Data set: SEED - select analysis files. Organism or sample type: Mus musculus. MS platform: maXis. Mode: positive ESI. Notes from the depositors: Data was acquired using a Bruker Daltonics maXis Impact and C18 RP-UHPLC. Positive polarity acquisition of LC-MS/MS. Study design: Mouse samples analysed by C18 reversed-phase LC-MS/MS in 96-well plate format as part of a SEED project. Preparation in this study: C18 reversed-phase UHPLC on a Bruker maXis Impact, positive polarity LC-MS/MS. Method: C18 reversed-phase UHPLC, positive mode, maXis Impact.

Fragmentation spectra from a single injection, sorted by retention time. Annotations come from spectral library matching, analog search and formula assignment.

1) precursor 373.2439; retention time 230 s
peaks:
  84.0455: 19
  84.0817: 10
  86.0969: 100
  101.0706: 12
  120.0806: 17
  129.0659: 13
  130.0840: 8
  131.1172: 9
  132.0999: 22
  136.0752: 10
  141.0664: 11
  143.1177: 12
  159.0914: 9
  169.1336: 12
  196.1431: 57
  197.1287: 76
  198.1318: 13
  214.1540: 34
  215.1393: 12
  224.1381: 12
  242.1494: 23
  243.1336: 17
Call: Likely formula C17H32N4O5 ([M+H]+, ion C17H33N4O5+).
Peak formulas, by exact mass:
86.0969: C5H12N+
101.0706: C4H9N2O+
120.0806: C8H10N+
129.0659: C5H9N2O2+
131.1172: C6H15N2O+
136.0752: C8H10NO+
143.1177: C7H15N2O+
159.0914: C10H11N2+
169.1336: C9H17N2O+
196.1431: C10H18N3O+
197.1287: C10H17N2O2+
214.1540: C10H20N3O2+
215.1393: C10H19N2O3+
224.1381: C11H18N3O2+
242.1494: C11H20N3O3+
243.1336: C11H19N2O4+

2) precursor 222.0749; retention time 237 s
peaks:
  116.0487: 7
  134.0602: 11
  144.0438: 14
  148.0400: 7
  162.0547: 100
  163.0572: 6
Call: Likely formula C11H11NO4 ([M+H]+, ion C11H12NO4+). Class: Indoles and derivatives.
Chance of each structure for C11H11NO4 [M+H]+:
Methyl 5-hydroxyoxindole-3-acetate, COC(=O)CC1C(=O)Nc2ccc(O)cc21, p=0.11
3,5-dihydroxy-3-(2-oxopropyl)-1H-indol-2-one, CC(=O)CC1(O)C(=O)Nc2ccc(O)cc21, p=0.05
none of these, p=0.84
Peak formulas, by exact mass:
116.0487: C8H6N+
134.0602: C8H8NO+ (loss of C3H4O3)
144.0438: C9H6NO+ (loss of C2H6O3)
162.0547: C9H8NO2+ (loss of C2H4O2)

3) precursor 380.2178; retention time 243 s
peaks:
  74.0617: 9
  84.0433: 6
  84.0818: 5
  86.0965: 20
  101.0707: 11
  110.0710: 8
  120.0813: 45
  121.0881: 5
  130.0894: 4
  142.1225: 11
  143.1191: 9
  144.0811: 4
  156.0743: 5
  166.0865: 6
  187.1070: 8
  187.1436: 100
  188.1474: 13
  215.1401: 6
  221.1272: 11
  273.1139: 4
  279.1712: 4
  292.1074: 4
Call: Likely formula C19H29N3O5 ([M+H]+, ion C19H30N3O5+). Class: Polypeptides.
Chance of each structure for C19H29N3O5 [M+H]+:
Thr-Ile-Phe, CCC(C)C(NC(=O)C(N)C(C)O)C(=O)NC(Cc1ccccc1)C(=O)O, p=0.44
Thr-Leu-Phe, CC(C)CC(NC(=O)C(N)C(C)O)C(=O)NC(Cc1ccccc1)C(=O)O, p=0.07
none of these, p=0.49
Peak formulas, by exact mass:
84.0433: C4H6NO+
86.0965: C5H12N+
101.0707: C4H9N2O+
110.0710: C5H8N3+
142.1225: C8H16NO+
144.0811: C10H10N+
166.0865: C9H12NO2+
187.1070: C8H15N2O3+
187.1436: C9H19N2O2+
221.1272: C12H17N2O2+

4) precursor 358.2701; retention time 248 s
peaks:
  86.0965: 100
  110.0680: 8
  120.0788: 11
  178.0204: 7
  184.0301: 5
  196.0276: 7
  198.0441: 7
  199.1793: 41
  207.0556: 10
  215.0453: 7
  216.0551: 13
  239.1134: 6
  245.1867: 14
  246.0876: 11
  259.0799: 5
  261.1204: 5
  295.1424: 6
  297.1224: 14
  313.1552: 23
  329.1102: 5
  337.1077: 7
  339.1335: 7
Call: Likely formula C18H35N3O4 ([M+H]+, ion C18H36N3O4+).
Peak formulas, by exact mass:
86.0965: C5H12N+
199.1793: C11H23N2O+
245.1867: C15H23N3+•

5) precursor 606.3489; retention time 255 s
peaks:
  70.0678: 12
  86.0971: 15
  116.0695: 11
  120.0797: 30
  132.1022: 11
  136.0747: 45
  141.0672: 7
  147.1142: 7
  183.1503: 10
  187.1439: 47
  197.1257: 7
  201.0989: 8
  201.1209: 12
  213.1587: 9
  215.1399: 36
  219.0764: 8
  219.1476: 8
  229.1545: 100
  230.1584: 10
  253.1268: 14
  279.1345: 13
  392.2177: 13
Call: Likely formula C30H47N5O8 ([M+H]+, ion C30H48N5O8+). Class: Polypeptides.
Peak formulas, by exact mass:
116.0695: C5H10NO2+
120.0797: C8H10N+
132.1022: C6H14NO2+
136.0747: C8H10NO+
187.1439: C9H19N2O2+
213.1587: C11H21N2O2+
215.1399: C13H17N3+•
219.0764: C11H11N2O3+
219.1476: C13H19N2O+
229.1545: C11H21N2O3+
253.1268: C10H21O7+
279.1345: C17H17N3O+•

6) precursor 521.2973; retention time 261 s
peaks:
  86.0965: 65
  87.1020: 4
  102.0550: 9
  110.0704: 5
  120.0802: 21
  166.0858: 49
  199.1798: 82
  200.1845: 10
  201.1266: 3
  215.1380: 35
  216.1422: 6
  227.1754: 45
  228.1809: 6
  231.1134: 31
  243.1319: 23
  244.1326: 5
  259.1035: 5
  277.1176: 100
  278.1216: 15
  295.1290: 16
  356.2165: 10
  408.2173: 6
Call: Likely formula C26H40N4O7 ([M+H]+, ion C26H41N4O7+).
Chance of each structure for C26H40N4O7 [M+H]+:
CCC(C)C(N)C(=O)NC(C(=O)NC(CCC(=O)O)C(=O)NC(Cc1ccccc1)C(=O)O)C(C)CC (in silico), p=0.11
CCC(C)C(N)C(=O)NC(CC(C)C)C(=O)NC(CCC(=O)O)C(=O)NC(Cc1ccccc1)C(=O)O (in silico), p=0.04
CCC(C)C(NC(=O)C(N)CC(C)C)C(=O)NC(CCC(=O)O)C(=O)NC(Cc1ccccc1)C(=O)O (in silico), p=0.04
none of these, p=0.81
Peak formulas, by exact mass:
86.0965: C5H12N+
102.0550: C4H8NO2+
110.0704: C5H8N3+
120.0802: C8H10N+
166.0858: C9H12NO2+
199.1798: C11H23N2O+
215.1380: C10H19N2O3+
227.1754: C12H23N2O2+
243.1319: C11H19N2O4+
259.1035: C9H15N4O5+
277.1176: C14H17N2O4+
295.1290: C14H19N2O5+
356.2165: C17H30N3O5+
408.2173: C25H30NO4+

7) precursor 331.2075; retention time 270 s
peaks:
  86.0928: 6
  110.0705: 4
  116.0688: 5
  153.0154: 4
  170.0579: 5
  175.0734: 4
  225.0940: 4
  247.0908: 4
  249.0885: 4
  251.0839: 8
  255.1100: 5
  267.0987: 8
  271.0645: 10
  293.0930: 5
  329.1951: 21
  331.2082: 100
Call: No confident match or formula.

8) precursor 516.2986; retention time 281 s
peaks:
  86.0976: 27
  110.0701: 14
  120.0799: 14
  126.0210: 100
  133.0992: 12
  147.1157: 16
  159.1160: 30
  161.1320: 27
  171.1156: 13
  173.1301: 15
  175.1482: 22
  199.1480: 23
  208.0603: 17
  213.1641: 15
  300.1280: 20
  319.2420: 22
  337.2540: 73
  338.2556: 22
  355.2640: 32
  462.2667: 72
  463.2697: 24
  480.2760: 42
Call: [M+H]+ of C26H45NO7S. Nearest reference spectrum taurohyocholic acid, C1CC2C3C(O)C(O)C4CC(O)CCC4(C)C3CCC2(C)C1C(C)CCC(=O)NCCS(=O)(=O)O; the fit is partial, so an isomer is as likely. (Lipids and lipid-like molecules > Steroids and steroid derivatives).
Peak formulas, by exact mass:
126.0210: C2H8NO3S+
147.1157: C11H15+
159.1160: C12H15+
161.1320: C12H17+
175.1482: C13H19+
199.1480: C15H19+
208.0603: C10H10NO4+
319.2420: C24H31+
337.2540: C21H37OS+
355.2640: C21H39O2S+
462.2667: C26H40NO4S+ (loss of 3 H2O)
480.2760: C26H42NO5S+ (loss of 2 H2O)

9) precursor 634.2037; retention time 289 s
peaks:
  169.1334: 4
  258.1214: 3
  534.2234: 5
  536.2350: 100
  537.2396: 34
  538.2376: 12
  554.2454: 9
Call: No annotation.

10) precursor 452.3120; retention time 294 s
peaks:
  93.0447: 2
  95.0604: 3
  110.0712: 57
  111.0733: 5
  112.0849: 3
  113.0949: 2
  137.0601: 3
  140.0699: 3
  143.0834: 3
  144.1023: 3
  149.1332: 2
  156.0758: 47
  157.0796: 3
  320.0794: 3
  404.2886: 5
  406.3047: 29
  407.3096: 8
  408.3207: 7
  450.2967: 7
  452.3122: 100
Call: Level 3: related to FA 18:2 amide of histidine, with +H2O2 (+34.0055 Da). Formula C24H41N3O5, [M+H]+. Most simply two hydroxyls across a double bond, position undetermined. The link is tentative.
Peak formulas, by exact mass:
93.0447: C5H5N2+
95.0604: C5H7N2+
110.0712: C5H8N3+
156.0758: C6H10N3O2+
406.3047: C23H40N3O3+ (loss of CH2O2)
452.3122: precursor

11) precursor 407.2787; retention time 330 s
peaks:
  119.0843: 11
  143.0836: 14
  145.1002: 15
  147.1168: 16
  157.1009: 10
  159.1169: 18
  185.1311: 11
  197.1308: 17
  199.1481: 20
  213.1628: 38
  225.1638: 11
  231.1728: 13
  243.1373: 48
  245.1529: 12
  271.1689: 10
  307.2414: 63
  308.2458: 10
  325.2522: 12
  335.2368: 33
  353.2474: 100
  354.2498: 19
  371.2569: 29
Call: [M+H]+ of 3-alpha-7-beta-12-keto (C24H38O5); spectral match. CC(CCC(=O)O)C1CCC2C3C(O)CC4CC(O)CCC4(C)C3CC(=O)C12C.
Peak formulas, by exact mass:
119.0843: C9H11+
145.1002: C11H13+
147.1168: C11H15+
157.1009: C12H13+
159.1169: C12H15+
185.1311: C14H17+
197.1308: C15H17+
199.1481: C15H19+
213.1628: C16H21+
231.1728: C16H23O+
245.1529: C16H21O2+
307.2414: C23H31+
325.2522: C23H33O+ (loss of CH6O4)
335.2368: C24H31O+ (loss of H8O4)
353.2474: C24H33O2+ (loss of 3 H2O)
371.2569: C24H35O3+ (loss of 2 H2O)

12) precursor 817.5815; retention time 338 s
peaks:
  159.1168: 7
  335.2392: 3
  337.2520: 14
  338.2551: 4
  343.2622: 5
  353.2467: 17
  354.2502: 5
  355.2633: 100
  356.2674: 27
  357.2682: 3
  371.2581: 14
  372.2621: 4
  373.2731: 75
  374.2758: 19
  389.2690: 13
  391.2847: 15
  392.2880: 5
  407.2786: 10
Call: Ion formula C48H81O10+; adduct and structure open. Class: Steroids and steroid derivatives.
Chance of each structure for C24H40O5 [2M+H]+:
cholic acid, CC(CCC(=O)O)C1CCC2C3C(O)CC4CC(O)CCC4(C)C3CC(O)C12C, p=0.30
none of these, p=0.70
Peak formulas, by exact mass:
159.1168: C12H15+
337.2520: C24H33O+
343.2622: C23H35O2+
353.2467: C24H33O2+
355.2633: C24H35O2+
371.2581: C24H35O3+
373.2731: C24H37O3+
389.2690: C24H37O4+
391.2847: C24H39O4+
407.2786: C24H39O5+

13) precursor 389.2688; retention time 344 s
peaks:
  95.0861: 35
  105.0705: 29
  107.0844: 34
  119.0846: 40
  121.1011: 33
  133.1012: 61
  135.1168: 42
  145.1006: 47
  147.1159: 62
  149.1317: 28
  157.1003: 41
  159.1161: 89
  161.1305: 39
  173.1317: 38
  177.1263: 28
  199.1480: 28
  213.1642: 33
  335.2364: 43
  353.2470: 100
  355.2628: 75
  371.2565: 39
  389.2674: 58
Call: Ion formula C24H37O4+; adduct and structure open. Class: Steroids and steroid derivatives.
Chance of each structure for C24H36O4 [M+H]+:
3,7-Diketocholanic acid, CC(CCC(=O)O)C1CCC2C3C(=O)CC4CC(=O)CCC4(C)C3CCC12C, p=0.07
3,6-Diketocholanic acid, CC(CCC(=O)O)C1CCC2C3CC(=O)C4CC(=O)CCC4(C)C3CCC12C, p=0.04
none of these, p=0.89
Peak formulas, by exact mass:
107.0844: C8H11+
119.0846: C9H11+
121.1011: C9H13+
133.1012: C10H13+
135.1168: C10H15+
145.1006: C11H13+
147.1159: C11H15+
149.1317: C11H17+
157.1003: C12H13+
159.1161: C12H15+
173.1317: C13H17+
177.1263: C12H17O+
199.1480: C15H19+
335.2364: C24H31O+ (loss of 3 H2O)
353.2470: C24H33O2+ (loss of 2 H2O)
371.2565: C24H35O3+ (loss of H2O)
389.2674: precursor

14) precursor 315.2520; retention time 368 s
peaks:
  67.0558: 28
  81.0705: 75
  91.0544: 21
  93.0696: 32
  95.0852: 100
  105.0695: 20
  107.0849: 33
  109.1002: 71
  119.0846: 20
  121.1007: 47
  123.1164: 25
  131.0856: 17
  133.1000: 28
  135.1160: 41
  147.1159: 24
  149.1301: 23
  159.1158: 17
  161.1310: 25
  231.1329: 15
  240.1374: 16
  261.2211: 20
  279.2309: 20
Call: Likely formula C18H34O4 ([M+H]+, ion C18H35O4+).
Chance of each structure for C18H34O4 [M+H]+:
18-hydroxy-(9,10)-epoxy-octadecanoate, O=C(O)CCCCCCCC1OC1CCCCCCCCO, p=0.11
none of these, p=0.89
Peak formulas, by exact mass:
81.0705: C6H9+
91.0544: C7H7+
93.0696: C7H9+
95.0852: C7H11+
105.0695: C8H9+
107.0849: C8H11+
109.1002: C8H13+
119.0846: C9H11+
121.1007: C9H13+
123.1164: C9H15+
131.0856: C10H11+
133.1000: C10H13+
135.1160: C10H15+
147.1159: C11H15+
159.1158: C12H15+
161.1310: C12H17+
261.2211: C18H29O+ (loss of 3 H2O)
279.2309: C18H31O2+ (loss of 2 H2O)

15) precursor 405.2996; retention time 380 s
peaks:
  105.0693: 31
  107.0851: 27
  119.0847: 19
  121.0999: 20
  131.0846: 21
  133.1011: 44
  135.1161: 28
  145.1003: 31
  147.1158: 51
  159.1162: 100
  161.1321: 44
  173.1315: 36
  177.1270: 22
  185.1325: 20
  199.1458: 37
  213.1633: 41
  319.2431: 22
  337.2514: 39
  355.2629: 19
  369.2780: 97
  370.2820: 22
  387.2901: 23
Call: Ion formula C25H41O4+; adduct and structure open. Class: Steroids and steroid derivatives.
Peak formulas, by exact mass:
105.0693: C8H9+
107.0851: C8H11+
119.0847: C9H11+
121.0999: C9H13+
131.0846: C10H11+
133.1011: C10H13+
135.1161: C10H15+
145.1003: C11H13+
147.1158: C11H15+
159.1162: C12H15+
161.1321: C12H17+
173.1315: C13H17+
177.1270: C12H17O+
185.1325: C14H17+
213.1633: C16H21+
337.2514: C24H33O+ (loss of CH8O3)
355.2629: C24H35O2+ (loss of CH6O2)
369.2780: C25H37O2+ (loss of 2 H2O)

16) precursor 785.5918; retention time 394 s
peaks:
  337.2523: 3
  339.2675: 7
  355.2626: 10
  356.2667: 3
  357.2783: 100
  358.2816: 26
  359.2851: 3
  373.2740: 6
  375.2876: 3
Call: Ion formula C48H81O8+; adduct and structure open. Class: Steroids and steroid derivatives.
Chance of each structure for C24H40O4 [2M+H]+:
Deoxycholic acid, CC(CCC(=O)O)C1CCC2C3CCC4CC(O)CCC4(C)C3CC(O)C12C, p=0.30
ChenoDeoxyCholic acid, CC(CCC(=O)O)C1CCC2C3C(O)CC4CC(O)CCC4(C)C3CCC12C, p=0.13
Hyodeoxycholic acid, CC(CCC(=O)O)C1CCC2C3CC(O)C4CC(O)CCC4(C)C3CCC12C, p=0.05
CC(CCC(=O)O)C1CCC2C3CCC4CC(O)CCC4(C)C3C(O)CC12C, p=0.04
1beta,3alpha-Dihydroxy-5beta-cholan-24-oic Acid, CC(CCC(=O)O)C1CCC2C3CCC4CC(O)CC(O)C4(C)C3CCC12C, p=0.03
none of these, p=0.45
Peak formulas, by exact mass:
339.2675: C24H35O+
355.2626: C24H35O2+
357.2783: C24H37O2+
373.2740: C24H37O3+

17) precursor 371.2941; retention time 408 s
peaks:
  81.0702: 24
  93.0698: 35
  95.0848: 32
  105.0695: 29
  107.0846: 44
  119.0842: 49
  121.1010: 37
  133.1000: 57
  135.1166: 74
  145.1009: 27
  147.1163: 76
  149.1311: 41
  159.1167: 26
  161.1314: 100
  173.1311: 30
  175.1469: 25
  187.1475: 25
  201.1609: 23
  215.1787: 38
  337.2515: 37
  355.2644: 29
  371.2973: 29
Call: Ion formula C25H39O2+; adduct and structure open. Class: Steroids and steroid derivatives.
Peak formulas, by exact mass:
81.0702: C6H9+
93.0698: C7H9+
95.0848: C7H11+
105.0695: C8H9+
107.0846: C8H11+
119.0842: C9H11+
121.1010: C9H13+
133.1000: C10H13+
135.1166: C10H15+
145.1009: C11H13+
147.1163: C11H15+
149.1311: C11H17+
159.1167: C12H15+
161.1314: C12H17+
173.1311: C13H17+
175.1469: C13H19+
187.1475: C14H19+
215.1787: C16H23+
337.2515: C24H33O+ (loss of CH6O)
371.2973: precursor

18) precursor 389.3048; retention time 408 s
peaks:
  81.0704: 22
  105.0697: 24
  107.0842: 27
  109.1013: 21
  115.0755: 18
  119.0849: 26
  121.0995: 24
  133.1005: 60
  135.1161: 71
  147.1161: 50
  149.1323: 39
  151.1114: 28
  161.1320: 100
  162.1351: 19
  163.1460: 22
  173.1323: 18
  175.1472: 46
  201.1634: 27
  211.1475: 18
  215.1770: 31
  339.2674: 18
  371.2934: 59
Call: Ion formula C25H41O3+; adduct and structure open. Class: Steroids and steroid derivatives.
Chance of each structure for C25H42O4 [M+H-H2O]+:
Methyl Deoxycholate, COC(=O)CCC(C)C1CCC2C3CCC4CC(O)CCC4(C)C3CC(O)C12C, p=0.23
COC1CCC2(C)C(CCC3C2CC(O)C2(C)C(C(C)CCC(=O)O)CCC32)C1, p=0.03
none of these, p=0.74
Peak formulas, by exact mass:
81.0704: C6H9+
105.0697: C8H9+
107.0842: C8H11+
109.1013: C8H13+
115.0755: C6H11O2+
119.0849: C9H11+
133.1005: C10H13+
135.1161: C10H15+
147.1161: C11H15+
149.1323: C11H17+
151.1114: C10H15O+
161.1320: C12H17+
173.1323: C13H17+
175.1472: C13H19+
201.1634: C15H21+
211.1475: C16H19+
339.2674: C24H35O+ (loss of CH6O2)
371.2934: C25H39O2+ (loss of H2O)

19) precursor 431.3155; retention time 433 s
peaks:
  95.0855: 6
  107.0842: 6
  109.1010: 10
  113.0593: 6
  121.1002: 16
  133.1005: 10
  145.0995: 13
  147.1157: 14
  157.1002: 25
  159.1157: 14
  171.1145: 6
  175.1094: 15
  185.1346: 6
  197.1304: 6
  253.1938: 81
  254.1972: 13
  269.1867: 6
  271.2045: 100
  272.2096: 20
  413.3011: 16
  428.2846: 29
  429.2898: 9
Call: Level 3: related to the [M+H]+ ion of diosgenin, CC1CCC2(OC1)OC1CC3C4CC=C5CC(O)CCC5(C)C4CCC3(C)C1C2C, with +O (+15.9949 Da). Ion C27H43O4+, neutral C27H42O4. Treat the relationship as a lead only.
Peak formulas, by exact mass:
95.0855: C7H11+
107.0842: C8H11+
109.1010: C8H13+
121.1002: C9H13+
133.1005: C10H13+
145.0995: C11H13+
147.1157: C11H15+
157.1002: C12H13+
159.1157: C12H15+
253.1938: C19H25+
271.2045: C19H27O+

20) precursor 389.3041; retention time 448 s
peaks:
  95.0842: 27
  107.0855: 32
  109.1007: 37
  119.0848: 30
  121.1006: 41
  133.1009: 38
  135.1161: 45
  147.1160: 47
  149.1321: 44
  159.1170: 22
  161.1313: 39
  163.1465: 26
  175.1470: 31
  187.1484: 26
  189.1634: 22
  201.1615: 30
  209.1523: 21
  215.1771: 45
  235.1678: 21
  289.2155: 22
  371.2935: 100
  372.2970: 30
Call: Ion formula C25H41O3+; adduct and structure open. Class: Steroids and steroid derivatives.
Chance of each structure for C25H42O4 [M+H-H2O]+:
Methyl Deoxycholate, COC(=O)CCC(C)C1CCC2C3CCC4CC(O)CCC4(C)C3CC(O)C12C, p=0.23
COC1CCC2(C)C(CCC3C2CC(O)C2(C)C(C(C)CCC(=O)O)CCC32)C1, p=0.03
none of these, p=0.74
Peak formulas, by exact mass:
95.0842: C7H11+
107.0855: C8H11+
109.1007: C8H13+
119.0848: C9H11+
121.1006: C9H13+
133.1009: C10H13+
135.1161: C10H15+
147.1160: C11H15+
149.1321: C11H17+
159.1170: C12H15+
161.1313: C12H17+
163.1465: C12H19+
175.1470: C13H19+
187.1484: C14H19+
189.1634: C14H21+
209.1523: C13H21O2+
235.1678: C15H23O2+
289.2155: C19H29O2+
371.2935: C25H39O2+ (loss of H2O)

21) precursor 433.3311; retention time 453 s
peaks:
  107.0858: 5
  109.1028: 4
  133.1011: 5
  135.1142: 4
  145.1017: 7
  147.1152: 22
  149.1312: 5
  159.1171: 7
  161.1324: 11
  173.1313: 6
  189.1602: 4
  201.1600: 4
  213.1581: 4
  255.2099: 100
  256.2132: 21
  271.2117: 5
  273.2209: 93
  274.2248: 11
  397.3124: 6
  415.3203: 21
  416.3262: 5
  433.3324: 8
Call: Ion formula C27H45O4+; adduct and structure open.
Peak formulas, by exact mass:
107.0858: C8H11+
133.1011: C10H13+
147.1152: C11H15+
149.1312: C11H17+
159.1171: C12H15+
161.1324: C12H17+
173.1313: C13H17+
255.2099: C19H27+
273.2209: C19H29O+
415.3203: C27H43O3+ (loss of H2O)
433.3324: precursor

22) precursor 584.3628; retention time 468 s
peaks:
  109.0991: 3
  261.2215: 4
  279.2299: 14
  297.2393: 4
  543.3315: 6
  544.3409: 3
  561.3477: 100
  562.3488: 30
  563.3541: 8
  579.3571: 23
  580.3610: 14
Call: Not annotated.

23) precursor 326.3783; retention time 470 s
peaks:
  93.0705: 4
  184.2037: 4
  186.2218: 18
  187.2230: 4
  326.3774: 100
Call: Ion formula C22H48N+; adduct and structure open. Class: Organonitrogen compounds.
Peak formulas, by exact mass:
186.2218: C12H28N+
326.3774: precursor

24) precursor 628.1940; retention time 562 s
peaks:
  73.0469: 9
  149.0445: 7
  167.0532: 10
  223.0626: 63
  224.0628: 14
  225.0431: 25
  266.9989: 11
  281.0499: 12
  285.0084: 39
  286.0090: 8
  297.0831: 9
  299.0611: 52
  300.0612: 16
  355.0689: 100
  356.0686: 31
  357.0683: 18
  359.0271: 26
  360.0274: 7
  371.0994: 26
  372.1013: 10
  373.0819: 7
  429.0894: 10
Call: Unknown.

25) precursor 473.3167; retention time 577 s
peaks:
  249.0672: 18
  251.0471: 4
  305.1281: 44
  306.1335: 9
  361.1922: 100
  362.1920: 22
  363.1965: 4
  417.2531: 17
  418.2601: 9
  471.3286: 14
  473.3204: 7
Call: Likely formula C29H45O3P ([M+H]+, ion C29H46O3P+).
Chance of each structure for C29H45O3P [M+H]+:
CC(C)(C)c1ccc(OP(C)(=O)Oc2ccc(C(C)(C)C)cc2C(C)(C)C)c(C(C)(C)C)c1, p=0.25
bis(2,4-ditert-butylphenyl) methyl phosphite, COP(Oc1ccc(C(C)(C)C)cc1C(C)(C)C)Oc1ccc(C(C)(C)C)cc1C(C)(C)C, p=0.14
Cc1cc(C(C)(C)C)c(OP(O)Oc2ccc(C(C)(C)C)cc2C(C)(C)C)c(C(C)(C)C)c1, p=0.11
none of these, p=0.50
Peak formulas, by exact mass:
249.0672: C13H14O3P+
305.1281: C17H22O3P+
361.1922: C21H30O3P+
417.2531: C25H38O3P+ (loss of C4H8)
473.3204: precursor
